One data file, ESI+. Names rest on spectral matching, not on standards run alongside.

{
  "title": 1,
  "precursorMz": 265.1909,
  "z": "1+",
  "peaks": [[98.0601, 100, "C5H8NO+"], [180.1385, 46, "C11H18NO+ (C4H7NO lost)"], [124.0759, 22, "C7H10NO+"], [265.1910, 16, "C15H25N2O2+ (precursor)"], [95.0855, 14, "C7H11+"], [86.0601, 10, "C4H8NO+"], [181.1418, 6], [99.0634, 5]]
}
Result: Ion formula C15H25N2O2+; adduct and structure open. RT = 2.4 min

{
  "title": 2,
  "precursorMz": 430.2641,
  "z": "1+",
  "peaks": [[89.0597, 100, "C4H9O2+"], [133.0862, 69, "C6H13O3+"], [115.0755, 60, "C6H11O2+"], [103.0390, 56, "C4H7O3+"], [86.0965, 54], [87.0441, 28, "C4H7O2+"], [177.1123, 17, "C8H17O4+"], [70.0654, 16], [73.0286, 15, "C3H5O2+"], [385.2067, 12, "C16H33O10+ (C2H7N lost)"], [84.0809, 10], [131.0705, 9, "C6H11O3+"], [347.1945, 9], [72.0811, 8], [147.0655, 8, "C6H11O4+"], [143.1181, 7], [116.0707, 7], [129.1024, 7], [215.1391, 7], [415.2542, 6], [304.1738, 6], [303.1700, 6], [171.1128, 5], [229.1182, 5], [189.1238, 5], [175.0965, 5, "C8H15O4+"], [327.2018, 5, "C14H31O8+"], [201.1235, 5], [159.1014, 4, "C8H15O3+"], [235.1175, 4, "C10H19O6+"], [132.1021, 4], [243.1343, 4]]
}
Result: Ion formula C18H40NO10+; adduct and structure open. RT = 2.4 min

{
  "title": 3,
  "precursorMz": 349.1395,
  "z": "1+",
  "peaks": [[170.0813, 100, "C8H12NO3+"], [182.0816, 94, "C9H12NO3+"], [116.0708, 54, "C5H10NO2+"], [249.1233, 53, "C13H17N2O3+"], [86.0965, 45, "C5H12N+"], [70.0654, 40, "C4H8N+"], [84.0809, 29, "C5H10N+"], [72.0811, 21, "C4H10N+"], [120.0811, 21, "C8H10N+"], [207.1132, 20, "C11H15N2O2+"], [332.1495, 16], [123.0443, 15, "C7H7O2+"], [331.1290, 13, "C17H19N2O5+ (H2O lost)"], [168.0656, 13, "C8H10NO3+"], [152.0706, 12, "C8H10NO2+"], [164.0703, 11, "C9H10NO2+"], [129.1024, 10, "C6H13N2O+"], [124.0758, 10, "C7H10NO+"], [89.0597, 9, "C4H9O2+"], [55.0547, 9, "C4H7+"], [250.1269, 9], [123.0555, 9, "C6H7N2O+"], [130.0866, 8, "C6H12NO2+"], [110.0601, 8, "C6H8NO+"], [269.1897, 8], [333.2057, 8], [101.0597, 8, "C5H9O2+"], [86.0600, 7, "C4H8NO+"], [172.1329, 7], [114.0914, 7, "C6H12NO+"], [254.0806, 7, "C15H12NO3+ (C2H9NO3 lost)"], [69.0702, 7, "C5H9+"], [84.0446, 7, "C4H6NO+"], [287.1996, 7], [105.0698, 7, "C8H9+"], [149.0712, 7, "C8H9N2O+"]]
}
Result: Likely formula C17H20N2O6 ([M+H]+, ion C17H21N2O6+). RT = 2.5 min.
Ranked candidates for C17H20N2O6 [M+H]+: COC(=O)c1ccccc1NC(=O)CCC(=O)N1CCCC1C(=O)O (in silico), p=0.11 | other, p=0.89

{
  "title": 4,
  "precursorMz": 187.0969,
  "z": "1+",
  "peaks": [[123.0806, 100, "C8H11O+ (CH2O2 + H2O lost)"], [95.0855, 39, "C7H11+ (C2H4O4 lost)"], [81.0700, 29, "C6H9+"], [151.0755, 19, "C9H11O2+ (2 H2O lost)"], [141.0913, 17, "C8H13O2+ (CH2O2 lost)"], [79.0544, 15, "C6H7+"], [105.0700, 11, "C8H9+ (CH6O4 lost)"], [124.0841, 8], [187.0968, 8, "C9H15O4+ (precursor)"], [169.0860, 6, "C9H13O3+ (H2O lost)"], [153.0911, 6], [107.0856, 4, "C8H11+ (CH4O4 lost)"]]
}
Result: Ion formula C9H15O4+; adduct and structure open. RT = 2.5 min

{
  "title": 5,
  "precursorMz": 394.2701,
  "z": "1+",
  "peaks": [[86.0965, 100, "C5H12N+"], [206.1542, 89, "C13H20NO+"], [121.1013, 65, "C9H13+"], [120.0810, 63, "C8H10N+"], [72.0810, 58, "C4H10N+"], [150.0914, 53, "C9H12NO+"], [70.0654, 51, "C4H8N+"], [84.0809, 46, "C5H10N+"], [86.0601, 34, "C4H8NO+"], [124.0871, 32, "C6H10N3+"], [136.0761, 29, "C8H10NO+"], [116.0709, 28, "C5H10NO2+"], [376.2587, 28], [129.1024, 24, "C6H13N2O+"], [204.0441, 23], [207.1576, 20], [192.1024, 20, "C11H14NO2+"], [84.0445, 20, "C4H6NO+"], [180.1384, 20, "C11H18NO+"], [95.0855, 19, "C7H11+"], [291.2071, 18, "C17H27N2O2+"], [93.0699, 17, "C7H9+"], [208.0974, 16, "C11H14NO3+"], [112.0758, 15, "C6H10NO+"], [177.1024, 15, "C10H13N2O+"], [99.0440, 15, "C5H7O2+"], [185.1651, 14, "C10H21N2O+"], [166.0865, 14, "C9H12NO2+"], [132.1020, 14, "C6H14NO2+"], [206.0815, 14, "C11H12NO3+"], [130.0866, 13, "C6H12NO2+"], [98.0601, 12, "C5H8NO+"], [190.0864, 11, "C11H12NO2+"], [224.0917, 11, "C11H14NO4+"], [69.0338, 11, "C4H5O+"], [110.0714, 10, "C5H8N3+"]]
}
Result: Best ion formula, uncertain: C21H36N3O4+. RT = 2.5 min

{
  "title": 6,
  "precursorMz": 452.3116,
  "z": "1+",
  "peaks": [[161.1324, 100, "C12H17+"], [246.1852, 88, "C16H24NO+"], [152.1071, 86, "C9H14NO+"], [190.1229, 81, "C12H16NO+"], [416.2908, 27, "C24H38N3O3+ (2 H2O lost)"], [331.2379, 25, "C20H31N2O2+"], [86.0601, 21, "C4H8NO+"], [178.1229, 18, "C11H16NO+"], [247.1886, 17], [162.1358, 13], [275.1753, 11, "C16H23N2O2+"], [434.3013, 11, "C24H40N3O4+ (H2O lost)"], [119.0857, 10, "C9H11+"], [164.1070, 10, "C10H14NO+"], [191.1263, 10], [182.1179, 9, "C10H16NO2+"], [417.2939, 9], [153.1104, 9], [105.0700, 7, "C8H9+"], [150.0915, 7, "C9H12NO+"], [393.2094, 7], [98.0601, 6, "C5H8NO+"], [332.2414, 6], [394.2128, 5], [177.1151, 4], [180.1384, 4, "C11H18NO+"]]
}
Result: Best ion formula, uncertain: C24H42N3O5+. RT = 2.5 min

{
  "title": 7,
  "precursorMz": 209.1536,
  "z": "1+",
  "peaks": [[153.0911, 100, "C9H13O2+ (C4H8 lost)"], [99.0441, 91, "C5H7O2+"], [99.0805, 74, "C6H11O+"], [133.1014, 73, "C10H13+ (C3H8O2 lost)"], [123.0806, 60, "C8H11O+ (C5H10O lost)"], [109.1013, 53, "C8H13+"], [162.0582, 52], [209.1539, 51, "C13H21O2+ (precursor)"], [151.1118, 50, "C10H15O+ (C3H6O lost)"], [71.0494, 47, "C4H7O+"], [93.0699, 45, "C7H9+"], [107.0856, 38, "C8H11+"], [173.1327, 34, "C13H17+ (2 H2O lost)"], [109.0649, 33, "C7H9O+"], [149.0963, 32, "C10H13O+ (C3H8O lost)"], [81.0700, 31, "C6H9+"], [191.1432, 31, "C13H19O+ (H2O lost)"], [139.1121, 28, "C9H15O+ (C4H6O lost)"], [124.0760, 25], [135.0807, 25, "C9H11O+ (C4H10O lost)"], [149.0598, 24], [131.0858, 23, "C10H11+ (C3H10O2 lost)"], [95.0855, 22, "C7H11+"], [121.1013, 22, "C9H13+ (C4H8O2 lost)"], [163.1481, 21, "C12H19+ (CH2O2 lost)"], [149.1325, 21, "C11H17+ (C2H4O2 lost)"], [111.0806, 20, "C7H11O+ (C6H10O lost)"], [127.0756, 20, "C7H11O2+ (C6H10 lost)"], [105.0700, 19, "C8H9+"], [123.1169, 17, "C9H15+ (C4H6O2 lost)"], [83.0492, 16, "C5H7O+"], [69.0702, 16, "C5H9+"], [125.0963, 16, "C8H13O+ (C5H8O lost)"], [119.0858, 15, "C9H11+ (C4H10O2 lost)"], [106.9985, 15], [85.0649, 14, "C5H9O+"]]
}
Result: Ion formula C13H21O2+; adduct and structure open. RT = 2.5 min

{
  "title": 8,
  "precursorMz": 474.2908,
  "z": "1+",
  "peaks": [[103.0390, 100, "C4H7O3+"], [89.0597, 84, "C4H9O2+"], [474.2936, 69, "C20H44NO11+ (precursor)"], [133.0862, 69, "C6H13O3+"], [87.0441, 29, "C4H7O2+"], [177.1124, 21, "C8H17O4+"], [429.2332, 15, "C18H37O11+ (C2H7N lost)"], [115.0756, 15, "C6H11O2+"], [131.0706, 15, "C6H11O3+"], [147.0654, 13, "C6H11O4+"], [86.0965, 9], [175.0967, 9, "C8H15O4+"], [235.1177, 7, "C10H19O6+"], [72.0811, 6], [191.0918, 6, "C8H15O5+"], [70.0654, 6], [430.2363, 4], [207.1227, 4, "C9H19O5+"]]
}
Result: Likely formula C20H40O11 ([M+NH4]+, ion C20H44NO11+). RT = 2.5 min.
Ranked candidates for C20H40O11 [M+NH4]+: CCOC(=O)COCCOCCOCCOCCOCCOCCOCCOCCO (in silico), p=0.19 | other, p=0.81

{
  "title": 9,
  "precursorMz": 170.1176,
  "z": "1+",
  "peaks": [[86.0965, 100, "C5H12N+ (C4H4O2 lost)"], [100.1121, 77, "C6H14N+ (C3H2O2 lost)"], [125.0964, 72, "C8H13O+ (CH3NO lost)"], [107.0857, 52, "C8H11+ (CH5NO2 lost)"], [130.9667, 50], [83.0857, 47, "C6H11+ (C3H5NO2 lost)"], [148.9771, 46], [143.1181, 45], [109.1014, 40, "C8H13+ (CH3NO2 lost)"], [93.0699, 40, "C7H9+ (C2H7NO2 lost)"], [55.0547, 33, "C4H7+"], [81.0702, 32, "C6H9+ (C3H7NO2 lost)"], [153.0911, 32, "C9H13O2+ (NH3 lost)"], [142.1469, 31], [170.1178, 31, "C9H16NO2+ (precursor)"], [97.1013, 30, "C7H13+ (C2H3NO2 lost)"], [99.0441, 29, "C5H7O2+ (C4H9N lost)"], [111.0806, 27, "C7H11O+ (C2H5NO lost)"], [111.0442, 27, "C6H7O2+ (C3H9N lost)"], [75.0555, 25], [67.0546, 25, "C5H7+"], [71.0494, 24, "C4H7O+ (C5H9NO lost)"], [79.0545, 23, "C6H7+ (C3H9NO2 lost)"], [69.0703, 22, "C5H9+"], [89.0710, 21], [135.0807, 20, "C9H11O+ (H2O + NH3 lost)"], [72.0447, 19, "C3H6NO+ (C6H10O lost)"], [95.0855, 19, "C7H11+ (C2H5NO2 lost)"], [138.0918, 19, "C8H12NO+ (CH4O lost)"], [110.0602, 17, "C6H8NO+ (C3H8O lost)"], [88.9527, 16], [109.0650, 15, "C7H9O+ (C2H7NO lost)"], [110.0965, 14, "C7H12N+ (C2H4O2 lost)"], [85.0648, 13, "C5H9O+ (C4H7NO lost)"], [83.0493, 11, "C5H7O+ (C4H9NO lost)"], [148.0187, 11]]
}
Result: Ion formula C9H16NO2+; adduct and structure open. RT = 2.5 min

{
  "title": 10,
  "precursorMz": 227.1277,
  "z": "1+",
  "peaks": [[121.1014, 100, "C9H13+"], [163.1117, 21, "C11H15O+ (CH2O2 + H2O lost)"], [191.1070, 19, "C12H15O2+ (2 H2O lost)"], [181.1225, 13, "C11H17O2+ (CH2O2 lost)"], [122.1047, 10], [227.1278, 8, "C12H19O4+ (precursor)"], [119.0858, 7, "C9H11+"], [123.0806, 7, "C8H11O+"], [209.1175, 5, "C12H17O3+ (H2O lost)"], [133.1015, 5, "C10H13+ (C2H6O4 lost)"], [149.0963, 5, "C10H13O+ (C2H6O3 lost)"], [151.1119, 4, "C10H15O+ (C2H4O3 lost)"], [135.1171, 4, "C10H15+ (C2H4O4 lost)"]]
}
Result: Ion formula C12H19O4+; adduct and structure open. RT = 2.6 min

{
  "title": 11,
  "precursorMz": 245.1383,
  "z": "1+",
  "peaks": [[121.1014, 100, "C9H13+"], [191.1070, 27, "C12H15O2+ (3 H2O lost)"], [163.1117, 21, "C11H15O+ (CH6O4 lost)"], [181.1225, 19, "C11H17O2+ (CH2O2 + H2O lost)"], [227.1277, 18, "C12H19O4+ (H2O lost)"], [122.1047, 10], [209.1175, 10, "C12H17O3+ (2 H2O lost)"], [119.0858, 6, "C9H11+"], [149.0962, 4, "C10H13O+ (C2H8O4 lost)"]]
}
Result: Likely formula C12H20O5 ([M+H]+, ion C12H21O5+). RT = 2.6 min

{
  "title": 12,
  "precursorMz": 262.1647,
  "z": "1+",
  "peaks": [[121.1014, 100, "C9H13+"], [227.1279, 69, "C12H19O4+ (H2O + NH3 lost)"], [191.1070, 34, "C12H15O2+ (H9NO3 lost)"], [181.1226, 29, "C11H17O2+ (CH7NO3 lost)"], [163.1118, 23, "C11H15O+ (CH9NO4 lost)"], [209.1176, 22, "C12H17O3+ (2 H2O + NH3 lost)"], [244.0640, 14], [228.1312, 13], [122.1047, 11], [209.1539, 8], [127.0758, 7, "C7H11O2+"], [119.0858, 7, "C9H11+"], [120.0811, 5], [184.0434, 5], [86.0966, 4], [135.1172, 4, "C10H15+"], [149.0963, 4, "C10H13O+"], [123.0806, 4, "C8H11O+"]]
}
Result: Likely formula C12H20O5 ([M+NH4]+, ion C12H24NO5+). RT = 2.6 min

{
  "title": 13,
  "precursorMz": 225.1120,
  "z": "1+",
  "peaks": [[119.0857, 100, "C9H11+"], [179.1068, 42, "C11H15O2+ (CH2O2 lost)"], [165.0911, 32, "C10H13O2+ (C2H4O2 lost)"], [161.0961, 30, "C11H13O+ (CH2O2 + H2O lost)"], [121.1013, 27, "C9H13+"], [133.1014, 26, "C10H13+ (C2H4O4 lost)"], [137.0964, 26, "C9H13O+ (C3H4O3 lost)"], [91.0542, 12, "C7H7+"], [120.0890, 9], [123.0806, 8, "C8H11O+"], [163.1117, 8, "C11H15O+ (CH2O3 lost)"], [147.0806, 8, "C10H11O+ (C2H6O3 lost)"], [117.0700, 7, "C9H9+"], [189.0913, 7, "C12H13O2+ (2 H2O lost)"], [107.0856, 6, "C8H11+"], [125.0600, 6, "C7H9O2+"], [151.1118, 6, "C10H15O+ (C2H2O3 lost)"], [149.0962, 5, "C10H13O+ (C2H4O3 lost)"], [180.1100, 5], [99.0441, 5, "C5H7O2+"], [191.1069, 4], [105.0700, 4, "C8H9+"], [162.0993, 4]]
}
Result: Ion formula C12H17O4+; adduct and structure open. RT = 2.7 min

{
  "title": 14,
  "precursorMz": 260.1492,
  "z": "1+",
  "peaks": [[179.1069, 100, "C11H15O2+ (CH7NO3 lost)"], [225.1121, 58, "C12H17O4+ (H2O + NH3 lost)"], [165.0911, 52, "C10H13O2+ (C2H9NO3 lost)"], [119.0858, 34, "C9H11+"], [121.1014, 33, "C9H13+"], [207.1019, 31, "C12H15O3+ (2 H2O + NH3 lost)"], [161.0961, 21, "C11H13O+ (CH9NO4 lost)"], [227.1278, 18], [243.1227, 16, "C12H19O5+ (NH3 lost)"], [189.0913, 15, "C12H13O2+ (H9NO3 lost)"], [180.1102, 14], [181.1225, 10, "C11H17O2+ (CH5NO3 lost)"], [191.1069, 10], [163.1117, 9, "C11H15O+ (CH7NO4 lost)"], [133.1015, 8, "C10H13+"], [137.0964, 8, "C9H13O+"], [226.1155, 8], [166.0944, 6], [147.0807, 6, "C10H11O+"], [209.1175, 5], [208.1052, 4]]
}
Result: Ion formula C12H22NO5+; adduct and structure open. RT = 2.7 min

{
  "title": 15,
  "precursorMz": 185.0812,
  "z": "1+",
  "peaks": [[153.0548, 100, "C8H9O3+ (CH4O lost)"], [125.0600, 39, "C7H9O2+ (C2H4O2 lost)"], [185.0813, 35, "C9H13O4+ (precursor)"], [154.0626, 24, "C8H10O3+•"], [170.0576, 12, "C8H10O4+•"], [154.0579, 6], [110.0364, 5], [107.0856, 4, "C8H11+ (CH2O4 lost)"]]
}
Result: Likely formula C9H12O4 ([M+H]+, ion C9H13O4+). RT = 2.7 min.
Ranked candidates for C9H12O4 [M+H]+: 3,4,5-Trimethoxyphenol, COc1cc(O)cc(OC)c1OC, p=0.28 | 2,4,5-trimethoxyphenol, COc1cc(OC)c(OC)cc1O, p=0.14 | 2,4,6-Trimethoxyphenol, COc1cc(OC)c(O)c(OC)c1, p=0.03 | other, p=0.55

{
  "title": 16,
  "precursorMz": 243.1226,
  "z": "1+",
  "peaks": [[179.1069, 100, "C11H15O2+ (CH2O2 + H2O lost)"], [86.0601, 72], [119.0858, 70, "C9H11+"], [165.0912, 61, "C10H13O2+ (C2H6O3 lost)"], [161.0961, 39, "C11H13O+ (CH6O4 lost)"], [121.1014, 29, "C9H13+"], [133.1015, 24, "C10H13+"], [227.1278, 22], [207.1019, 21, "C12H15O3+ (2 H2O lost)"], [137.0965, 20, "C9H13O+"], [147.1171, 19, "C11H15+ (CH4O5 lost)"], [189.0913, 18, "C12H13O2+ (3 H2O lost)"], [176.1071, 14], [180.1103, 13], [209.1538, 12], [123.0806, 12, "C8H11O+"], [225.1122, 12, "C12H17O4+ (H2O lost)"], [151.1119, 9, "C10H15O+ (C2H4O4 lost)"], [147.0807, 9, "C10H11O+ (C2H8O4 lost)"], [109.1014, 8, "C8H13+"], [125.0963, 8, "C8H13O+"], [91.0542, 8, "C7H7+"], [191.1071, 7], [181.1225, 7, "C11H17O2+ (CH2O3 lost)"], [125.0600, 7, "C7H9O2+"], [163.1116, 7, "C11H15O+ (CH4O4 lost)"], [98.0601, 7], [150.0914, 7], [149.0963, 7, "C10H13O+ (C2H6O4 lost)"], [105.0700, 7, "C8H9+"], [124.0760, 7], [86.0966, 7], [120.0891, 7], [107.0857, 7, "C8H11+"], [71.0494, 6, "C4H7O+"], [207.1383, 6]]
}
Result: Likely formula C12H18O5 ([M+H]+, ion C12H19O5+). RT = 2.7 min

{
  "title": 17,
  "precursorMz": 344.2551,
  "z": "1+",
  "peaks": [[86.0966, 100, "C5H12N+"], [89.0598, 90], [72.0811, 65, "C4H10N+"], [185.1653, 62, "C10H21N2O+"], [133.0863, 57], [213.1602, 27, "C11H21N2O2+"], [87.0442, 20, "C4H7O2+"], [327.2017, 18], [177.1126, 12], [70.0654, 8, "C4H8N+"], [245.1858, 7, "C12H25N2O3+ (C5H9NO lost)"], [327.0974, 7], [199.1814, 7, "C11H23N2O+"], [173.1281, 7, "C8H17N2O2+"], [265.1435, 6], [186.1689, 6], [132.1023, 6, "C6H14NO2+"], [87.1000, 6], [99.0441, 5, "C5H7O2+"], [109.0650, 5, "C7H9O+"], [182.0535, 5], [84.0809, 5, "C5H10N+"], [329.6922, 5], [93.0699, 5, "C7H9+"], [125.0965, 5, "C8H13O+"], [123.0443, 4, "C7H7O2+"], [330.1933, 4]]
}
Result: Likely formula C17H33N3O4 ([M+H]+, ion C17H34N3O4+). Likely class: Polypeptides. RT = 2.7 min

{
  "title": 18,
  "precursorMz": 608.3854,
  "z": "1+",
  "peaks": [[89.0598, 100, "C4H9O2+"], [133.0862, 54, "C6H13O3+"], [87.0442, 13, "C4H7O2+"], [177.1124, 11, "C8H17O4+"]]
}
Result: Formula C26H54O14, ion [M+NH4]+. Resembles HO-PEG13-OH (OCCOCCOCCOCCOCCOCCOCCOCCOCCOCCOCCOCCOCCO) but not peak for peak; possibly an isomer. RT = 2.8 min

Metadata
Sample origin: Homo sapiens
Instrument: Q Exactive
Study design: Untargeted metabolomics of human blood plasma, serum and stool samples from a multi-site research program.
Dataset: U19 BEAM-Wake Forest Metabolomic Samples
